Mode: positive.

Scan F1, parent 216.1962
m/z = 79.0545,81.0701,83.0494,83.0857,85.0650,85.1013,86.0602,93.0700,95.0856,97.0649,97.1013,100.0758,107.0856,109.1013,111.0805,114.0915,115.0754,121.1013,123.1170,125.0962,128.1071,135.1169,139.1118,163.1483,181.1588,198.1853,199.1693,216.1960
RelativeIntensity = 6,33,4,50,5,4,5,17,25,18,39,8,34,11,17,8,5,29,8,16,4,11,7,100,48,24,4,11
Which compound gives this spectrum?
Composition C12H26NO2+; not identified further. Eluted at 395 s.
Peak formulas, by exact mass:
m/z 79.0545 C6H7+
m/z 81.0701 C6H9+
m/z 83.0857 C6H11+
m/z 85.0650 C5H9O+
m/z 86.0602 C4H8NO+
m/z 93.0700 C7H9+
m/z 95.0856 C7H11+
m/z 97.0649 C6H9O+
m/z 97.1013 C7H13+
m/z 100.0758 C5H10NO+
m/z 107.0856 C8H11+
m/z 109.1013 C8H13+
m/z 111.0805 C7H11O+
m/z 114.0915 C6H12NO+
m/z 115.0754 C6H11O2+
m/z 121.1013 C9H13+ (loss of C3H13NO2)
m/z 123.1170 C9H15+ (loss of C3H11NO2)
m/z 135.1169 C10H15+ (loss of C2H11NO2)
m/z 139.1118 C9H15O+ (loss of C3H11NO)
m/z 163.1483 C12H19+ (loss of 2 H2O + NH3)
m/z 181.1588 C12H21O+ (loss of H2O + NH3)
m/z 198.1853 C12H24NO+ (loss of H2O)
m/z 199.1693 C12H23O2+ (loss of NH3)
m/z 216.1960 precursor

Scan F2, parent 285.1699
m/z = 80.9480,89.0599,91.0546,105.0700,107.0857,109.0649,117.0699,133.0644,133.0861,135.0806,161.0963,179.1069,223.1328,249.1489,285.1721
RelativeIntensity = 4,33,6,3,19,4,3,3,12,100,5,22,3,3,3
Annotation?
C15H25O5+; most likely C15H24O5 as [M+H]+. No structure assigned. Likely class: Phenol ethers. Eluted at 415 s.
Structure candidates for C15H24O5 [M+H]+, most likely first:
CC1=CC2OCCOCCOCCOCCOC2C=C1: 0.14
2-[2-[2-[2-(3-methylphenoxy)ethoxy]ethoxy]ethoxy]ethanol, Cc1cccc(OCCOCCOCCOCCO)c1: 0.11
2-[2-[2-[2-(4-methylphenoxy)ethoxy]ethoxy]ethoxy]ethanol, Cc1ccc(OCCOCCOCCOCCO)cc1: 0.11
something else: 0.64
Peak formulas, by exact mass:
m/z 89.0599 C4H9O2+
m/z 91.0546 C7H7+
m/z 107.0857 C8H11+
m/z 109.0649 C7H9O+
m/z 133.0861 C6H13O3+
m/z 135.0806 C9H11O+
m/z 179.1069 C11H15O2+
m/z 285.1721 precursor

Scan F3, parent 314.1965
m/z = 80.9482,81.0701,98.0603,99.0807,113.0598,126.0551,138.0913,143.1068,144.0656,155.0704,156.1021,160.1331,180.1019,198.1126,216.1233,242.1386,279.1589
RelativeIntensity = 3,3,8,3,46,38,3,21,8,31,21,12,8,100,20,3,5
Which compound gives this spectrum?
Best ion formula, uncertain: C16H28NO5+. Eluted at 427 s.
Peak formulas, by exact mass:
m/z 98.0603 C5H8NO+
m/z 113.0598 C6H9O2+
m/z 126.0551 C6H8NO2+
m/z 143.1068 C8H15O2+
m/z 144.0656 C6H10NO3+
m/z 155.0704 C8H11O3+
m/z 156.1021 C8H14NO2+
m/z 160.1331 C8H18NO2+
m/z 180.1019 C10H14NO2+
m/z 198.1126 C10H16NO3+
m/z 216.1233 C10H18NO4+ (loss of C6H10O)
m/z 279.1589 C16H23O4+ (loss of H2O + NH3)

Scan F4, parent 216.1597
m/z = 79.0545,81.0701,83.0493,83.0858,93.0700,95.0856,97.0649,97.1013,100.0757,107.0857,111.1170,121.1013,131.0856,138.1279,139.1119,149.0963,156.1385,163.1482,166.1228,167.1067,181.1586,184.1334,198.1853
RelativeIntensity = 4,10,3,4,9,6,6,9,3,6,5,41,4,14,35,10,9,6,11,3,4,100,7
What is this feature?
Composition C11H22NO3+; not identified further. Likely class: Fatty Acyls. Eluted at 383 s.
Peak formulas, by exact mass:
m/z 81.0701 C6H9+
m/z 83.0858 C6H11+
m/z 93.0700 C7H9+
m/z 95.0856 C7H11+
m/z 97.0649 C6H9O+
m/z 97.1013 C7H13+
m/z 107.0857 C8H11+
m/z 111.1170 C8H15+
m/z 121.1013 C9H13+ (loss of C2H9NO3)
m/z 138.1279 C9H16N+ (loss of C2H6O3)
m/z 139.1119 C9H15O+ (loss of C2H7NO2)
m/z 149.0963 C10H13O+ (loss of CH9NO2)
m/z 156.1385 C9H18NO+ (loss of C2H4O2)
m/z 166.1228 C10H16NO+ (loss of CH6O2)
m/z 184.1334 C10H18NO2+ (loss of CH4O)

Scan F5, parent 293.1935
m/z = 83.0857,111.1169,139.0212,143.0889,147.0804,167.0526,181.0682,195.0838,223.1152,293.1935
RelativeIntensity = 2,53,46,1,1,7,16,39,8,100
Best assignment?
Composition C18H29OS+; not identified further. Eluted at 422 s.
Peak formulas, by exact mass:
m/z 111.1169 C8H15+
m/z 139.0212 C7H7OS+
m/z 167.0526 C9H11OS+
m/z 181.0682 C10H13OS+
m/z 195.0838 C11H15OS+ (loss of C7H14)
m/z 223.1152 C13H19OS+ (loss of C5H10)
m/z 293.1935 precursor

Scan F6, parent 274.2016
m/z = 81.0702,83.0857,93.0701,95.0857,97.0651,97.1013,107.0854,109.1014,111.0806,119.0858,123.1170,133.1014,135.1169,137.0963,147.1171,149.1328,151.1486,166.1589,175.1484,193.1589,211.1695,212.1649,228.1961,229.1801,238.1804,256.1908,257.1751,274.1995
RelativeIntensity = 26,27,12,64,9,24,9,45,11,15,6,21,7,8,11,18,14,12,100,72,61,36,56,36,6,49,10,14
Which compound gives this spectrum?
Composition C14H28NO4+; not identified further. Eluted at 392 s.
Peak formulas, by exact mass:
m/z 81.0702 C6H9+
m/z 83.0857 C6H11+
m/z 93.0701 C7H9+
m/z 95.0857 C7H11+
m/z 97.0651 C6H9O+
m/z 97.1013 C7H13+
m/z 107.0854 C8H11+
m/z 109.1014 C8H13+
m/z 111.0806 C7H11O+
m/z 119.0858 C9H11+
m/z 123.1170 C9H15+
m/z 133.1014 C10H13+
m/z 135.1169 C10H15+
m/z 137.0963 C9H13O+
m/z 147.1171 C11H15+
m/z 149.1328 C11H17+
m/z 151.1486 C11H19+
m/z 166.1589 C11H20N+
m/z 175.1484 C13H19+ (loss of CH9NO4)
m/z 193.1589 C13H21O+ (loss of CH7NO3)
m/z 211.1695 C13H23O2+ (loss of CH5NO2)
m/z 212.1649 C12H22NO2+ (loss of C2H6O2)
m/z 228.1961 C13H26NO2+ (loss of CH2O2)
m/z 229.1801 C13H25O3+ (loss of CH3NO)
m/z 238.1804 C14H24NO2+ (loss of 2 H2O)
m/z 256.1908 C14H26NO3+ (loss of H2O)
m/z 257.1751 C14H25O4+ (loss of NH3)
m/z 274.1995 precursor

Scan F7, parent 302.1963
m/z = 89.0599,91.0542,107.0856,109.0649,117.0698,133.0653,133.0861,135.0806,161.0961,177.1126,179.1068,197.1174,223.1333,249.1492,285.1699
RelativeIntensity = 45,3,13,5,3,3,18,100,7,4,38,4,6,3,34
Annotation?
C15H28NO5+; most likely C15H24O5 as [M+NH4]+. No structure assigned. Eluted at 415 s.
Structure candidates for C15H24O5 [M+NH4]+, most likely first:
2-[2-[2-[2-(3-methylphenoxy)ethoxy]ethoxy]ethoxy]ethanol, Cc1cccc(OCCOCCOCCOCCO)c1: 0.13
2-[2-[2-[2-(4-methylphenoxy)ethoxy]ethoxy]ethoxy]ethanol, Cc1ccc(OCCOCCOCCOCCO)cc1: 0.11
CC1=CC2OCCOCCOCCOCCOC2C=C1: 0.10
something else: 0.66
Peak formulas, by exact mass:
m/z 89.0599 C4H9O2+
m/z 107.0856 C8H11+
m/z 109.0649 C7H9O+
m/z 133.0861 C6H13O3+
m/z 135.0806 C9H11O+
m/z 161.0961 C11H13O+
m/z 197.1174 C11H17O3+
m/z 223.1333 C13H19O3+ (loss of C2H9NO2)
m/z 285.1699 C15H25O5+ (loss of NH3)

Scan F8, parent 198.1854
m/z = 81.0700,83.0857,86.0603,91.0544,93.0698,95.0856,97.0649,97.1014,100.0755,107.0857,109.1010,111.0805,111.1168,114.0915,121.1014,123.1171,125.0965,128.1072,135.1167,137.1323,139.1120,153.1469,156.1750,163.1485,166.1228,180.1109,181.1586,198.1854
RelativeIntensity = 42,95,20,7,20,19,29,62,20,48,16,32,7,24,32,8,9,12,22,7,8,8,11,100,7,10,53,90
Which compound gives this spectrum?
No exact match. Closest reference: 3-hydroxylauric acid, CCCCCCCCCC(O)CC(=O)O ([M+H-H2O]+ 199.1693), shifted by -0.9840 (+HN -O). Ion formula C12H24NO+. Likely change: O replaced by NH (such as acid to amide). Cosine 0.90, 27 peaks. Eluted at 384 s.
Peak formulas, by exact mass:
m/z 81.0700 C6H9+
m/z 83.0857 C6H11+
m/z 86.0603 C4H8NO+
m/z 93.0698 C7H9+
m/z 95.0856 C7H11+
m/z 97.0649 C6H9O+
m/z 97.1014 C7H13+
m/z 100.0755 C5H10NO+ (loss of C7H14)
m/z 107.0857 C8H11+ (loss of C4H13NO)
m/z 109.1010 C8H13+ (loss of C4H11NO)
m/z 111.0805 C7H11O+ (loss of C5H13N)
m/z 111.1168 C8H15+ (loss of C4H9NO)
m/z 114.0915 C6H12NO+ (loss of C6H12)
m/z 121.1014 C9H13+ (loss of C3H11NO)
m/z 123.1171 C9H15+ (loss of C3H9NO)
m/z 125.0965 C8H13O+ (loss of C4H11N)
m/z 128.1072 C7H14NO+ (loss of C5H10)
m/z 135.1167 C10H15+ (loss of C2H9NO)
m/z 137.1323 C10H17+ (loss of C2H7NO)
m/z 139.1120 C9H15O+ (loss of C3H9N)
m/z 163.1485 C12H19+ (loss of H2O + NH3)
m/z 181.1586 C12H21O+ (loss of NH3)
m/z 198.1854 precursor

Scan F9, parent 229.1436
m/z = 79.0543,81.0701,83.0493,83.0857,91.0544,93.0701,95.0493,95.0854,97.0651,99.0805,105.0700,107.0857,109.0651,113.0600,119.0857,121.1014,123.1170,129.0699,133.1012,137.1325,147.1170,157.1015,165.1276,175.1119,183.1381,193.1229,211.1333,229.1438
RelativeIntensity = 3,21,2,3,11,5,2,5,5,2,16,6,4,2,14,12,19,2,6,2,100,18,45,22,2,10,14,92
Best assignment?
C12H20O4, [M+H]+: FA 12:2;O2 or an isomer (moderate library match). The places of the oxygens and of any double bond are not determined. (fatty acid). Eluted at 407 s.
Peak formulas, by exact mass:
m/z 79.0543 C6H7+
m/z 81.0701 C6H9+
m/z 83.0493 C5H7O+
m/z 83.0857 C6H11+
m/z 91.0544 C7H7+
m/z 93.0701 C7H9+
m/z 95.0493 C6H7O+
m/z 95.0854 C7H11+
m/z 97.0651 C6H9O+
m/z 99.0805 C6H11O+
m/z 105.0700 C8H9+
m/z 107.0857 C8H11+
m/z 109.0651 C7H9O+
m/z 113.0600 C6H9O2+
m/z 119.0857 C9H11+
m/z 121.1014 C9H13+
m/z 123.1170 C9H15+
m/z 129.0699 C10H9+
m/z 133.1012 C10H13+ (loss of C2H8O4)
m/z 137.1325 C10H17+ (loss of C2H4O4)
m/z 147.1170 C11H15+ (loss of CH6O4)
m/z 157.1015 C12H13+ (loss of H8O4)
m/z 165.1276 C11H17O+ (loss of CH2O2 + H2O)
m/z 175.1119 C12H15O+ (loss of 3 H2O)
m/z 183.1381 C11H19O2+ (loss of CH2O2)
m/z 193.1229 C12H17O2+ (loss of 2 H2O)
m/z 229.1438 precursor

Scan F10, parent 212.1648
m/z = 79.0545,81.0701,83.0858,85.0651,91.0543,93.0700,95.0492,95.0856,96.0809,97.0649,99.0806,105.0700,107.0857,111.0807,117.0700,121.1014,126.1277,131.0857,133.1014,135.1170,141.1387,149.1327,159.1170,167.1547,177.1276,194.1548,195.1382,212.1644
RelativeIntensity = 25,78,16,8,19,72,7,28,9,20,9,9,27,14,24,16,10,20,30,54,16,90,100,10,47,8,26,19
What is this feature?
Composition C12H22NO2+; not identified further. Eluted at 399 s.
Peak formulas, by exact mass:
m/z 79.0545 C6H7+
m/z 81.0701 C6H9+
m/z 83.0858 C6H11+
m/z 85.0651 C5H9O+
m/z 91.0543 C7H7+
m/z 93.0700 C7H9+
m/z 95.0492 C6H7O+
m/z 95.0856 C7H11+
m/z 96.0809 C6H10N+
m/z 97.0649 C6H9O+
m/z 99.0806 C6H11O+
m/z 105.0700 C8H9+
m/z 107.0857 C8H11+
m/z 111.0807 C7H11O+
m/z 117.0700 C9H9+ (loss of C3H13NO2)
m/z 121.1014 C9H13+ (loss of C3H9NO2)
m/z 126.1277 C8H16N+ (loss of C4H6O2)
m/z 131.0857 C10H11+ (loss of C2H11NO2)
m/z 133.1014 C10H13+ (loss of C2H9NO2)
m/z 135.1170 C10H15+ (loss of C2H7NO2)
m/z 149.1327 C11H17+ (loss of CH5NO2)
m/z 159.1170 C12H15+ (loss of 2 H2O + NH3)
m/z 177.1276 C12H17O+ (loss of H2O + NH3)
m/z 194.1548 C12H20NO+ (loss of H2O)
m/z 195.1382 C12H19O2+ (loss of NH3)
m/z 212.1644 precursor

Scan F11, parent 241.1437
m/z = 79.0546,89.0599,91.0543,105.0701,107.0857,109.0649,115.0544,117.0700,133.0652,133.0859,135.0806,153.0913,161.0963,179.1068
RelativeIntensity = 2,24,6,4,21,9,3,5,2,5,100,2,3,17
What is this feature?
Composition C13H21O4+; not identified further. Likely class: Phenol ethers. Eluted at 405 s.
Peak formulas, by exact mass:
m/z 89.0599 C4H9O2+
m/z 91.0543 C7H7+
m/z 105.0701 C8H9+
m/z 107.0857 C8H11+
m/z 109.0649 C7H9O+
m/z 117.0700 C9H9+
m/z 133.0859 C6H13O3+
m/z 135.0806 C9H11O+
m/z 179.1068 C11H15O2+ (loss of C2H6O2)

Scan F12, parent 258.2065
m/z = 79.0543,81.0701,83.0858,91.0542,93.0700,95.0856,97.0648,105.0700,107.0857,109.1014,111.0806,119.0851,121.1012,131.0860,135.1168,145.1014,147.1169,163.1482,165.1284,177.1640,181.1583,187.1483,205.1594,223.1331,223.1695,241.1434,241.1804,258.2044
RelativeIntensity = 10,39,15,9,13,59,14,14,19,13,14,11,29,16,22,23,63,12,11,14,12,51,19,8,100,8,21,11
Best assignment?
C14H28NO3+; most likely C14H24O3 as [M+NH4]+. No structure assigned. Eluted at 412 s.
Peak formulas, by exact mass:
m/z 79.0543 C6H7+
m/z 81.0701 C6H9+
m/z 83.0858 C6H11+
m/z 91.0542 C7H7+
m/z 93.0700 C7H9+
m/z 95.0856 C7H11+
m/z 97.0648 C6H9O+
m/z 105.0700 C8H9+
m/z 107.0857 C8H11+
m/z 109.1014 C8H13+
m/z 111.0806 C7H11O+
m/z 119.0851 C9H11+
m/z 121.1012 C9H13+
m/z 131.0860 C10H11+
m/z 135.1168 C10H15+
m/z 145.1014 C11H13+
m/z 147.1169 C11H15+
m/z 163.1482 C12H19+ (loss of C2H9NO3)
m/z 165.1284 C11H17O+ (loss of C3H11NO2)
m/z 177.1640 C13H21+ (loss of CH7NO3)
m/z 181.1583 C12H21O+ (loss of C2H7NO2)
m/z 187.1483 C14H19+ (loss of H9NO3)
m/z 205.1594 C14H21O+ (loss of 2 H2O + NH3)
m/z 223.1695 C14H23O2+ (loss of H2O + NH3)
m/z 241.1804 C14H25O3+ (loss of NH3)
m/z 258.2044 precursor

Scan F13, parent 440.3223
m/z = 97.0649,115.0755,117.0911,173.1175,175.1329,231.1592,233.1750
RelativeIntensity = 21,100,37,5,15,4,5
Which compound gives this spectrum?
C21H46NO8+; most likely C21H42O8 as [M+NH4]+. No structure assigned. Likely class: Organooxygen compounds. Eluted at 429 s.
Structure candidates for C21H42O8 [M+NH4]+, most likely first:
CC(O)COC(C)COC(C)COC(C)COC(C)COC(C)COCC1CO1 (in silico): 0.13
something else: 0.87
Peak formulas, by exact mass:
m/z 97.0649 C6H9O+
m/z 115.0755 C6H11O2+
m/z 117.0911 C6H13O2+
m/z 173.1175 C9H17O3+
m/z 175.1329 C9H19O3+
m/z 231.1592 C12H23O4+
m/z 233.1750 C12H25O4+

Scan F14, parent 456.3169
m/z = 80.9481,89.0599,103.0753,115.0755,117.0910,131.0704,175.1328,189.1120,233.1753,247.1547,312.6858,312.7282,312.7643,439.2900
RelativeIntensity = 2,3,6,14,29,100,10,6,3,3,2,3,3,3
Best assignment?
C21H46NO9+; most likely C21H42O9 as [M+NH4]+. No structure assigned. Likely class: Organooxygen compounds. Eluted at 412 s.
Structure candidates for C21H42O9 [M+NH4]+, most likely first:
CC(O)COC(C)COC(C)COC(C)COC(C)COC(C)COC(C)C(=O)O (in silico): 0.19
CC(O)COC(C)COC(C)COC(C)COC(C)COC(C)COCCC(=O)O: 0.08
something else: 0.73
Peak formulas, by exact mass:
m/z 103.0753 C5H11O2+
m/z 115.0755 C6H11O2+
m/z 117.0910 C6H13O2+
m/z 131.0704 C6H11O3+
m/z 175.1328 C9H19O3+
m/z 189.1120 C9H17O4+

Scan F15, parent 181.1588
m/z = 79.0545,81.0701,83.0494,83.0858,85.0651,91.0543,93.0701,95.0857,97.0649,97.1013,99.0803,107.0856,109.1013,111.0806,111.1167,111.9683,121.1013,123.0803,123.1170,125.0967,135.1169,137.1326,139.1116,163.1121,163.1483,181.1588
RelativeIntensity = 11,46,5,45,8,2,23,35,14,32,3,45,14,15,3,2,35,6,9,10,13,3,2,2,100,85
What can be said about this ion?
Composition C12H21O+; not identified further. Eluted at 396 s.
Peak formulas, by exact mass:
m/z 79.0545 C6H7+
m/z 81.0701 C6H9+
m/z 83.0494 C5H7O+ (loss of C7H14)
m/z 83.0858 C6H11+ (loss of C6H10O)
m/z 85.0651 C5H9O+ (loss of C7H12)
m/z 93.0701 C7H9+ (loss of C5H12O)
m/z 95.0857 C7H11+ (loss of C5H10O)
m/z 97.0649 C6H9O+ (loss of C6H12)
m/z 97.1013 C7H13+ (loss of C5H8O)
m/z 107.0856 C8H11+ (loss of C4H10O)
m/z 109.1013 C8H13+ (loss of C4H8O)
m/z 111.0806 C7H11O+ (loss of C5H10)
m/z 121.1013 C9H13+ (loss of C3H8O)
m/z 123.0803 C8H11O+ (loss of C4H10)
m/z 123.1170 C9H15+ (loss of C3H6O)
m/z 125.0967 C8H13O+ (loss of C4H8)
m/z 135.1169 C10H15+ (loss of C2H6O)
m/z 163.1483 C12H19+ (loss of H2O)
m/z 181.1588 precursor

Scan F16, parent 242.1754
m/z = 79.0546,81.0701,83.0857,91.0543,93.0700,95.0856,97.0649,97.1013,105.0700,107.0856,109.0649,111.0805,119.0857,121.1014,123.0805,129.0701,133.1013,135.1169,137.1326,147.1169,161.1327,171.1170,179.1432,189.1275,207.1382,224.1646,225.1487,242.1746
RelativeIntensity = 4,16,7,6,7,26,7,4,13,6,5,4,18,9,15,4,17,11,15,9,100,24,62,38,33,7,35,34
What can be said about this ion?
Composition C13H24NO3+; not identified further. Eluted at 374 s.
Peak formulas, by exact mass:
m/z 81.0701 C6H9+
m/z 83.0857 C6H11+
m/z 91.0543 C7H7+
m/z 93.0700 C7H9+
m/z 95.0856 C7H11+
m/z 97.0649 C6H9O+
m/z 105.0700 C8H9+
m/z 107.0856 C8H11+
m/z 109.0649 C7H9O+
m/z 119.0857 C9H11+
m/z 121.1014 C9H13+
m/z 123.0805 C8H11O+
m/z 133.1013 C10H13+
m/z 135.1169 C10H15+
m/z 137.1326 C10H17+
m/z 147.1169 C11H15+ (loss of C2H9NO3)
m/z 161.1327 C12H17+ (loss of CH7NO3)
m/z 171.1170 C13H15+ (loss of H9NO3)
m/z 179.1432 C12H19O+ (loss of CH5NO2)
m/z 189.1275 C13H17O+ (loss of 2 H2O + NH3)
m/z 207.1382 C13H19O2+ (loss of H2O + NH3)
m/z 224.1646 C13H22NO2+ (loss of H2O)
m/z 225.1487 C13H21O3+ (loss of NH3)
m/z 242.1746 precursor

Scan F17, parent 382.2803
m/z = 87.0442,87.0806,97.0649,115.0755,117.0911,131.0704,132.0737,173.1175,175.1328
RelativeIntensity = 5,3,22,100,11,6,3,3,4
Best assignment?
C18H40NO7+; most likely C18H36O7 as [M+NH4]+. No structure assigned. Likely class: Organooxygen compounds. Eluted at 381 s.
Structure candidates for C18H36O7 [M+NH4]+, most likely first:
CC(O)COC(C)COC(C)COC(C)COC(C)COCC1CO1 (in silico): 0.07
CC(O)COC(C)COCC(C)OCC(C)OCC1COC(C)(C)O1: 0.04
CC(=O)COCC(C)OCC(C)OCC(C)OCC(C)OCC(C)O (in silico): 0.03
something else: 0.86
Peak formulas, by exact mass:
m/z 87.0442 C4H7O2+
m/z 97.0649 C6H9O+
m/z 115.0755 C6H11O2+
m/z 117.0911 C6H13O2+
m/z 131.0704 C6H11O3+

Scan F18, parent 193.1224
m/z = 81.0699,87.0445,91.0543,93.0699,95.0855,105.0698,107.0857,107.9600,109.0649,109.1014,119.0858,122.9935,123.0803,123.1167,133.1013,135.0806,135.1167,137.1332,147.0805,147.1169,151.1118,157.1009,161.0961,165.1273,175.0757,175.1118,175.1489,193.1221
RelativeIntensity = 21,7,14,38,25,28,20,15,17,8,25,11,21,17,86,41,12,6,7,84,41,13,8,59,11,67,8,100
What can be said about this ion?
Composition C12H17O2+; not identified further. Eluted at 410 s.
Peak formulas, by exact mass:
m/z 81.0699 C6H9+
m/z 87.0445 C4H7O2+
m/z 91.0543 C7H7+
m/z 93.0699 C7H9+
m/z 95.0855 C7H11+ (loss of C5H6O2)
m/z 105.0698 C8H9+ (loss of C4H8O2)
m/z 107.0857 C8H11+ (loss of C4H6O2)
m/z 109.0649 C7H9O+ (loss of C5H8O)
m/z 109.1014 C8H13+ (loss of C4H4O2)
m/z 119.0858 C9H11+ (loss of C3H6O2)
m/z 123.0803 C8H11O+ (loss of C4H6O)
m/z 123.1167 C9H15+ (loss of C3H2O2)
m/z 133.1013 C10H13+ (loss of C2H4O2)
m/z 135.0806 C9H11O+ (loss of C3H6O)
m/z 135.1167 C10H15+ (loss of C2H2O2)
m/z 137.1332 C10H17+ (loss of C2O2)
m/z 147.0805 C10H11O+ (loss of C2H6O)
m/z 147.1169 C11H15+ (loss of CH2O2)
m/z 151.1118 C10H15O+ (loss of C2H2O)
m/z 157.1009 C12H13+ (loss of 2 H2O)
m/z 161.0961 C11H13O+ (loss of CH4O)
m/z 165.1273 C11H17O+ (loss of CO)
m/z 175.1118 C12H15O+ (loss of H2O)
m/z 193.1221 precursor

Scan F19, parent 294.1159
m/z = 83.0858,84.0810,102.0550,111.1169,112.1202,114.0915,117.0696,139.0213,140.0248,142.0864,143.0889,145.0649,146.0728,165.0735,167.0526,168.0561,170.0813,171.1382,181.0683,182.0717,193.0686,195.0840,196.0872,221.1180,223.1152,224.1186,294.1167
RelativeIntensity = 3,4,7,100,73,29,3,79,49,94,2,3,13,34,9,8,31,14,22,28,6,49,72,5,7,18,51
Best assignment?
C15H20NO3S+; most likely C15H19NO3S as [M+H]+. No structure assigned. Eluted at 426 s.
Peak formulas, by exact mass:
m/z 102.0550 C4H8NO2+
m/z 111.1169 C8H15+
m/z 114.0915 C6H12NO+
m/z 139.0213 C7H7OS+
m/z 142.0864 C7H12NO2+
m/z 146.0728 C10H10O+•
m/z 165.0735 C10H13S+
m/z 167.0526 C9H11OS+
m/z 170.0813 C8H12NO3+
m/z 181.0683 C10H13OS+
m/z 193.0686 C11H13OS+
m/z 195.0840 C11H15OS+ (loss of C4H5NO2)
m/z 221.1180 C13H17O3+ (loss of C2H3NS)
m/z 223.1152 C13H19OS+ (loss of C2HNO2)
m/z 294.1167 precursor

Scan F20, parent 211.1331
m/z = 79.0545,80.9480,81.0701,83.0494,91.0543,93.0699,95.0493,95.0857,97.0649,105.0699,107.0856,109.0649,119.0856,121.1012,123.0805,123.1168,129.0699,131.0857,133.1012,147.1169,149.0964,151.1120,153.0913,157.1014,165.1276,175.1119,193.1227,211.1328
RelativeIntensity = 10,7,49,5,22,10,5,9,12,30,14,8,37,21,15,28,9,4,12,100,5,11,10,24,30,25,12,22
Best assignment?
Composition C12H19O3+; not identified further. Eluted at 409 s.
Peak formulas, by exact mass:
m/z 79.0545 C6H7+
m/z 81.0701 C6H9+
m/z 83.0494 C5H7O+
m/z 91.0543 C7H7+
m/z 93.0699 C7H9+
m/z 95.0493 C6H7O+
m/z 95.0857 C7H11+
m/z 97.0649 C6H9O+
m/z 105.0699 C8H9+
m/z 107.0856 C8H11+
m/z 109.0649 C7H9O+
m/z 119.0856 C9H11+ (loss of C3H8O3)
m/z 121.1012 C9H13+ (loss of C3H6O3)
m/z 123.0805 C8H11O+ (loss of C4H8O2)
m/z 123.1168 C9H15+ (loss of C3H4O3)
m/z 129.0699 C10H9+ (loss of C2H10O3)
m/z 131.0857 C10H11+ (loss of C2H8O3)
m/z 133.1012 C10H13+ (loss of C2H6O3)
m/z 147.1169 C11H15+ (loss of CH2O2 + H2O)
m/z 149.0964 C10H13O+ (loss of C2H6O2)
m/z 151.1120 C10H15O+ (loss of C2H4O2)
m/z 153.0913 C9H13O2+ (loss of C3H6O)
m/z 157.1014 C12H13+ (loss of 3 H2O)
m/z 165.1276 C11H17O+ (loss of CH2O2)
m/z 175.1119 C12H15O+ (loss of 2 H2O)
m/z 193.1227 C12H17O2+ (loss of H2O)
m/z 211.1328 precursor

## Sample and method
Source given for the study: Ocean Environmental Samples
Acquired on: Q Exactive
Method: Q Exactive
Study: 220420 EcoHABMBARI0421 EnvMetabOrbi
